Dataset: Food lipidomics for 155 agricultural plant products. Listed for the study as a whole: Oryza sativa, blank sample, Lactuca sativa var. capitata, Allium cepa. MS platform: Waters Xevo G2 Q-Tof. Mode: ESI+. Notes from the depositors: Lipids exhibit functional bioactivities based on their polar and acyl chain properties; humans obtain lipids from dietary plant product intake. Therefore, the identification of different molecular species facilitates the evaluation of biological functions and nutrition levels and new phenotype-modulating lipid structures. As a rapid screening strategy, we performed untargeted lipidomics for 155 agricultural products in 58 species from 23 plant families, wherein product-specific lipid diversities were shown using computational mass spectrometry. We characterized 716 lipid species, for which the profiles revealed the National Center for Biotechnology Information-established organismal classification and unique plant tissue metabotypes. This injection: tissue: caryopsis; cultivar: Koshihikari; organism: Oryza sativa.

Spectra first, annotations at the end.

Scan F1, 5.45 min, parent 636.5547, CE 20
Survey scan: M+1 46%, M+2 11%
601.5176:100[C39H69O4+] 602.5200:37 337.2743:20[C21H37O3+] 339.2841:16 339.2994:11 603.5258:6 121.1022:5[C9H13+] 135.1171:5[C10H15+] 109.1009:4[C8H13+] 340.2965:4 265.2491:3 123.1160:3 338.2723:2 161.1358:2 149.1359:2 163.1479:2 601.4604:2 111.1196:2 263.2370:2 109.1081:2 105.0677:2 107.0786:2 247.2453:2 177.1614:2 603.5038:2 137.1338:1 175.1494:1 151.1468:1 604.5182:1 107.0922:1 338.2906:1 245.2115:1 340.8972:1 266.2581:1 602.4301:1 403.4127:1
Scan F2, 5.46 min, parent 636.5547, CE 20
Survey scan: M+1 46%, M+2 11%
601.5181:100[C39H69O4+] 602.5257:44 339.2907:34[C21H39O3+] 337.2739:24[C21H37O3+] 603.5306:9 109.0994:5 340.2920:5 123.1175:5[C9H15+] 135.1188:4 121.1068:4 107.0874:4 338.2794:4 121.1004:3 340.2725:3 265.2468:3 109.1058:3 337.2428:2 161.1340:2 137.1309:2 151.1521:2 263.2385:2 319.2605:2 147.1155:2 149.1327:2 245.2230:2 111.1179:2 163.1523:2 341.2976:2 175.1464:2 119.0782:1 127.1135:1 247.2424:1 601.4285:1 119.0888:1 165.1615:1 601.6194:1
Scan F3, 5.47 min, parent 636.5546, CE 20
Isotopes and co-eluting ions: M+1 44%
601.5169:100[C39H69O4+] 602.5216:34 339.2882:27[C21H39O3+] 337.2716:24[C21H37O3+] 340.2880:7 121.1001:6[C9H13+] 603.5198:5 109.1004:5[C8H13+] 338.2770:5 135.1190:5 122.1035:4 265.2483:4 246.2206:3 149.1280:3 107.0876:3 177.1617:3 111.1194:3 163.1475:3 342.1510:2 603.5403:2 119.0862:2 602.3980:2 137.1318:2 263.2351:2 175.1539:2 264.2523:2 245.2267:2 521.0488:2 602.4426:1 161.1355:1 147.0770:1 123.1144:1 263.2477:1 133.1025:1 123.1225:1 341.3011:1
Scan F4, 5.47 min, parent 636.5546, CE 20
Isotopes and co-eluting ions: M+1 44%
601.5186:100[C39H69O4+] 602.5217:40 337.2752:27[C21H37O3+] 339.2863:27 173.1247:9 338.2791:9 121.1030:8 247.2394:7 109.1043:6 265.2458:6 603.5211:5 340.2940:5 125.1027:4 133.0981:4 135.1185:3 601.3274:2 590.5521:2 265.2619:2 107.0872:2 161.1363:2 245.2236:2 123.1235:2 123.1156:2 601.8250:2 147.1080:2 137.1367:2 153.1258:2 340.3114:2 240.1695:2 125.1392:2 263.2427:2 264.2423:2 163.1482:1 341.3006:1 149.1348:1 147.1172:1
Scan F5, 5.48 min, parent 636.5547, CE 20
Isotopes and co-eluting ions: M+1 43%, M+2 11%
601.5212:100[C39H69O4+] 602.5110:54[C38H68NO4+] 339.2872:27[C21H39O3+] 337.2686:23 121.1037:13 163.1500:9 603.5273:8 422.3661:7[C26H48NO3+] 339.1357:7 340.3004:6[C24H38N+] 149.1307:6 317.3090:4 337.2508:4 245.2475:4 604.5231:3 135.1215:3 109.1067:3 338.2739:3 265.2525:3 107.0860:3 257.1966:3 247.2394:3 266.2566:3 602.4107:2 338.2581:2 120.0874:2 147.1180:2 175.1546:2 527.4922:2 109.0972:2 545.4765:2 340.2850:2 335.2535:2 367.1721:2 135.1105:2 601.6013:2
Scan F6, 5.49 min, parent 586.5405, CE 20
313.2763:100 551.5047:30[C35H67O4+] 314.2780:13 552.5071:10 239.2366:5[C16H31O+] 123.1182:3 109.1048:3 301.2158:2 313.2402:2 245.7499:1 123.1271:1 240.1460:1 111.1173:1 159.1317:1 257.2380:1
Scan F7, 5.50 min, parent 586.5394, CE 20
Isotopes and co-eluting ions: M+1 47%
313.2731:100[C19H37O3+] 551.5065:30[C35H67O4+] 551.4745:13 552.5189:8 314.2859:7[C22H36N+] 239.2386:5[C16H31O+] 314.2687:5[C18H36NO3+] 446.0618:4 109.1031:3 151.1493:3 360.0354:2 541.6371:2 584.1897:2 313.3842:2 163.1540:1 552.4879:1 258.2114:1 103.0783:1 157.1457:1 299.2524:1 451.6736:1 314.8272:1
Scan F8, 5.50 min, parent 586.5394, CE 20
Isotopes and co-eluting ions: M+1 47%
313.2743:100[C19H37O3+] 551.5021:29[C35H67O4+] 314.2737:17 313.2496:17 553.5185:12 552.5219:6 553.4949:5 315.2796:5 552.4971:4[C34H66NO4+] 313.2140:4 285.2833:4 551.4419:3 123.1154:3 552.5411:2 239.2352:2 341.3023:2 139.1151:2 109.1016:1 201.1897:1 329.7517:1 312.3038:1 362.8166:1 109.1077:1 219.0333:1 111.1236:1 173.1286:1 327.2905:1 298.3009:1 369.2323:1
Scan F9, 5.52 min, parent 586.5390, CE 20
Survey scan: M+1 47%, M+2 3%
313.2722:100[C19H37O3+] 551.5049:28[C35H67O4+] 314.2758:19 552.5004:12[C34H66NO4+] 553.5130:8 553.4944:6 184.1593:4 314.2982:4 315.2685:4 113.1040:3 397.3806:3 109.1039:2 314.9174:2 145.1226:2 551.5601:2 179.1827:2 103.0777:2 286.2298:2 137.1391:2 257.2542:2 281.0547:2 313.2146:2 257.2431:2 308.1695:2 257.2326:2 151.1521:1 239.2271:1 285.2476:1 109.0939:1 240.2342:1
Scan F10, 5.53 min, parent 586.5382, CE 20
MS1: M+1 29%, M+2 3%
313.2725:100[C19H37O3+] 551.5040:59[C35H67O4+] 314.2804:24 552.5116:23 553.5038:9 239.2329:9 314.2657:8 109.1018:7[C8H13+] 118.0850:6[C5H12NO2+] 151.1458:5 241.2484:5 349.1980:5 313.1443:4 111.1176:4 197.9708:4 551.4515:3 165.1595:3 274.1566:2 163.1540:2 315.2891:2 125.1234:2 103.0758:2 149.1363:2 182.8599:2 442.1578:2 315.2704:2 322.6901:2 349.7823:2
Scan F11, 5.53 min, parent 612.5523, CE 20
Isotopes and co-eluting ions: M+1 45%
313.2730:100[C19H37O3+] 339.2895:67[C21H39O3+] 577.4930:42 313.2926:32 578.5156:30[C36H68NO4+] 340.2906:16 577.5404:15 339.3092:14 314.2764:11 109.0969:8 579.5243:8 121.1037:7 315.2888:6[C19H39O3+] 109.1072:4 339.2135:4 239.2427:4 265.2430:4 112.1134:4 440.9933:4 135.1120:3 123.1227:2 111.0804:2 578.4583:2 579.4950:2 230.8634:2 135.1182:2 266.2603:2 341.3028:2 123.1146:2 111.1170:2 192.1850:2 103.0778:2 229.1434:2 516.9419:2 135.1275:1 166.1629:1
Scan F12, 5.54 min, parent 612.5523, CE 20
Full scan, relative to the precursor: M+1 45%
313.2728:100[C19H37O3+] 339.2903:95[C21H39O3+] 577.5204:94[C37H69O4+] 578.5230:33 314.2790:18 340.2883:14 340.3048:8 111.1168:7[C8H15+] 121.1016:7[C9H13+] 313.3692:6 247.2376:5 579.5250:5 341.2991:4 151.1503:4 109.0968:4 257.2465:4 109.1054:4 239.2361:3 149.1323:3 343.8524:3 265.2460:3 135.1246:3 163.1458:2 585.5861:2 577.6817:2 577.4536:2 135.1156:2 123.1175:1 181.1620:1 215.9856:1 239.2492:1 139.1545:1 151.1411:1
Scan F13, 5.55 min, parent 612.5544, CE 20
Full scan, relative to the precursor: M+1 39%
339.2876:100[C21H39O3+] 313.2725:95[C19H37O3+] 577.5169:76[C37H69O4+] 313.2590:32 578.5203:21 340.2894:19 314.2763:18 109.0998:7 579.5266:6 257.2354:5 121.1019:4 247.2410:3 239.2333:3 123.1191:3 135.1204:3 315.2776:2 111.1160:2 101.0966:2 314.2517:2 321.2733:2 151.1447:2 265.2581:2 135.1131:2 258.2504:2 149.1308:2 265.2437:1 187.1741:1 111.0825:1 248.2448:1 577.4441:1 239.2521:1
Scan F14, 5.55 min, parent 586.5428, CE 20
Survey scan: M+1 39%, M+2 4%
551.5060:100[C35H67O4+] 313.2776:96 551.4869:53 313.2649:34 552.5098:29 553.5311:17 314.2800:15 109.1032:12 553.4967:10 552.5430:9 551.6259:8 110.1086:5 123.1136:5 109.0930:4 239.2407:4 240.2553:4 551.2598:4 285.2538:3 269.2388:3 425.8212:3 313.2332:3 141.1596:3 552.4272:3 111.1197:3 315.2893:3 137.0571:3 349.0945:3 106.9726:2 257.2440:2 273.0754:2 397.2850:2 552.4045:2 511.8514:2 555.7101:2
Scan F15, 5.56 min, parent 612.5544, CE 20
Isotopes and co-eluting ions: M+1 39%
339.2869:100[C21H39O3+] 313.2722:99[C19H37O3+] 577.5161:69[C37H69O4+] 578.5230:33 340.2903:22 314.2752:16 109.1019:8[C8H13+] 579.5300:6 123.1158:6[C9H15+] 135.1183:5 257.2457:5[C16H33O2+] 121.0985:4 315.2766:4 239.2353:3 265.2568:3 177.0573:3 111.1175:2 137.1300:2 107.0866:2 314.2437:1 139.1089:1 121.1074:1 127.1015:1 247.2422:1 163.1572:1 341.3127:1 577.6398:1
Scan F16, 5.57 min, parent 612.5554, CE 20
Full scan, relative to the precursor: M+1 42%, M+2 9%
313.2717:100[C19H37O3+] 339.2886:94[C21H39O3+] 577.5196:71[C37H69O4+] 578.5259:28 340.2934:21 314.2771:21 109.0986:10 579.5263:9 121.0993:6 315.2729:5 265.2532:4 123.1161:4 111.1177:3 257.2473:3 341.2957:3 107.0864:3 239.2324:3 266.2606:3 135.1158:2 149.1338:2 137.1315:2 135.1232:2 239.2470:2 247.2427:2 577.4671:2 265.2636:2 340.2654:1 265.2281:1
Scan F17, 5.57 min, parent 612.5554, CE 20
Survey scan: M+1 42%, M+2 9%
339.2873:100[C21H39O3+] 313.2727:99[C19H37O3+] 577.5172:77[C37H69O4+] 578.5204:31 340.2911:28 314.2754:25 109.1007:8[C8H13+] 341.2870:5 265.2532:5[C18H33O+] 239.2378:5[C16H31O+] 579.5280:4 123.1173:4[C9H15+] 107.0826:4 149.1293:3 247.2418:3 257.2384:3 136.1190:3 315.2764:3 135.1169:3 111.1148:3 257.2480:3 121.0992:2 121.1053:2 339.2490:2 163.1469:2 165.1674:1 577.5823:1 137.1332:1 577.4494:1 245.3049:1
Scan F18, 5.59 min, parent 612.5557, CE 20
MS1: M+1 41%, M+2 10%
313.2735:100[C19H37O3+] 339.2892:97[C21H39O3+] 577.5189:72[C37H69O4+] 578.5251:30 340.2901:24 314.2764:19 109.1002:9[C8H13+] 579.5275:6 121.1012:5[C9H13+] 265.2526:4 123.1157:4 135.1191:4 239.2389:3 103.0786:3 111.1163:3 257.2456:3 315.2814:2 137.1309:2 151.1468:2 135.1124:2 149.1333:2 125.1328:2 247.2475:2 341.3003:2 107.0866:1 313.2232:1 339.2255:1 341.2824:1 265.1959:1 121.0837:1 111.0798:1

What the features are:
F1 (636.5547): Likely formula C39H70O5 ([M+NH4]+, ion C39H74NO5+). Likely class: Glycerolipids. Estimated probability 0.98.
F2 (636.5547): Fragments are those of a diacylglycerol. Mass fits DG 18:1_18:2, C39H70O5, as [M+NH4]+.
F3 (636.5546): [M+NH4]+ of DG 18:1_18:2, C39H70O5 (rule-based lipid annotation).
F4 (636.5546): Fragments are those of a diacylglycerol. Mass fits DG 18:1_18:2, C39H70O5, as [M+NH4]+. Chain lengths come from the fragments; sn-positions and double-bond positions are open.
F5 (636.5547): Composition C39H74NO5+; not identified further. Likely class: Glycerolipids. Estimated probability 1.00.
F6 (586.5405): Composition C35H72NO5+; not identified further. Likely class: Glycerolipids.
F7 (586.5394): DG 16:0_16:0, C35H68O5, [M+NH4]+; diacylglycerol by its class-specific fragments.
F8 (586.5394): diacylglycerol; DG 16:0_16:0; C35H68O5; [M+NH4]+. The spectrum gives chain length, not branching or attachment site.
F9 (586.5390): Head-group and chain ions give diacylglycerol: DG 16:0_16:0, C35H68O5, [M+NH4]+.
F10 (586.5382): Level 3: DG 16:0_16:0 | C35H68O5 | [M+NH4]+.
F11 (612.5523): Composition C37H74NO5+; not identified further. Likely class: Glycerolipids.
F12 (612.5523): DG 16:0_18:1, C37H70O5, [M+NH4]+; diacylglycerol by its class-specific fragments.
F13 (612.5544): Composition C37H74NO5+; not identified further. Likely class: Glycerolipids. Estimated probability 1.00.
F14 (586.5428): Composition C35H72NO5+; not identified further. Likely class: Glycerolipids.
F15 (612.5544): Level 3: DG 16:0_18:1 | C37H70O5 | [M+NH4]+.
F16 (612.5554): Fragments are those of a diacylglycerol. Mass fits DG 16:0_18:1, C37H70O5, as [M+NH4]+.
F17 (612.5554): Head-group and chain ions give diacylglycerol: DG 16:0_18:1, C37H70O5, [M+NH4]+.
F18 (612.5557): Fragments are those of a diacylglycerol. Mass fits DG 16:0_18:1, C37H70O5, as [M+NH4]+.
